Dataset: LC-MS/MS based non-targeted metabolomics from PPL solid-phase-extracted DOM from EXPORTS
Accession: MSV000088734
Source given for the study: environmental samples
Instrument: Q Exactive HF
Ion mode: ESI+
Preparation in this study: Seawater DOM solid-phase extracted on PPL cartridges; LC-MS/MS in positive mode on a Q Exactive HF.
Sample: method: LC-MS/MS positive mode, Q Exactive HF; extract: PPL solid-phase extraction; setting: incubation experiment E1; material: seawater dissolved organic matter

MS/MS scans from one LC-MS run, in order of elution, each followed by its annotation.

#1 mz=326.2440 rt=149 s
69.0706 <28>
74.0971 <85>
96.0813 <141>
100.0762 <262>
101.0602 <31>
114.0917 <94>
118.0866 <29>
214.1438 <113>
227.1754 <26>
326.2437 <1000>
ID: Ion formula C17H32N3O3+; adduct and structure open.
Peak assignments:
- 326.2437 = C17H32N3O3+ (precursor)
- 227.1754 = C12H23N2O2+ (loss of C5H9NO)
- 214.1438 = C11H20NO3+ (loss of C6H12N2)
- 118.0866 = C5H12NO2+
- 114.0917 = C6H12NO+
- 101.0602 = C5H9O2+
- 100.0762 = C5H10NO+
- 96.0813 = C6H10N+
- 74.0971 = C4H12N+
- 69.0706 = C5H9+

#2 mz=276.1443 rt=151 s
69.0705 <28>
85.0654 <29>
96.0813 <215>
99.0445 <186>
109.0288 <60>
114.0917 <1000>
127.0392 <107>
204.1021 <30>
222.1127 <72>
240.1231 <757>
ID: C12H22NO6+; most likely C12H21NO6 as [M+H]+. No structure assigned.
Peak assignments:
- 240.1231 = C12H18NO4+ (loss of 2 H2O)
- 222.1127 = C12H16NO3+ (loss of 3 H2O)
- 127.0392 = C6H7O3+ (loss of C6H15NO3)
- 114.0917 = C6H12NO+ (loss of C6H10O5)
- 109.0288 = C6H5O2+ (loss of C6H17NO4)
- 99.0445 = C5H7O2+ (loss of C7H15NO4)
- 96.0813 = C6H10N+ (loss of C6H12O6)

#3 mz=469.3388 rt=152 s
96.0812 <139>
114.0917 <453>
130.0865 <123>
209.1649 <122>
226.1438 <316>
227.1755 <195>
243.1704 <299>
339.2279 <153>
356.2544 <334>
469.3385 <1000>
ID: Ion formula C24H45N4O5+; adduct and structure open.
Peak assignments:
- 469.3385 = C24H45N4O5+ (precursor)
- 243.1704 = C12H23N2O3+
- 227.1755 = C12H23N2O2+
- 226.1438 = C12H20NO3+
- 209.1649 = C12H21N2O+
- 130.0865 = C6H12NO2+
- 114.0917 = C6H12NO+
- 96.0812 = C6H10N+

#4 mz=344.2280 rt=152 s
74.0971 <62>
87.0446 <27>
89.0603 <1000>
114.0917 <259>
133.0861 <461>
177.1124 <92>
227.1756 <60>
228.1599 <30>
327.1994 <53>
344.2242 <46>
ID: Ion formula C14H34NO8+; adduct and structure open.
Peak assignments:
- 177.1124 = C8H17O4+ (loss of C6H17NO4)
- 133.0861 = C6H13O3+
- 89.0603 = C4H9O2+

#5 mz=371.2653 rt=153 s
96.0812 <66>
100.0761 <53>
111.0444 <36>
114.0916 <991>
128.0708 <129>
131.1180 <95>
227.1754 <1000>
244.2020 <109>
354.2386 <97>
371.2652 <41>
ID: C18H35N4O4+; most likely C18H34N4O4 as [M+H]+. No structure assigned. Class: Fatty Acyls.
Peak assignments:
- 371.2652 = C18H35N4O4+ (precursor)
- 244.2020 = C12H26N3O2+ (loss of C6H9NO2)
- 227.1754 = C12H23N2O2+ (loss of C6H12N2O2)
- 131.1180 = C6H15N2O+
- 128.0708 = C6H10NO2+
- 114.0916 = C6H12NO+
- 100.0761 = C5H10NO+
- 96.0812 = C6H10N+
Possible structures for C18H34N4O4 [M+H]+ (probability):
- NC(=O)CCCCCNC(=O)CCCCCNC(=O)CCCCC(N)=O (in silico) (22%)
- other (78%)
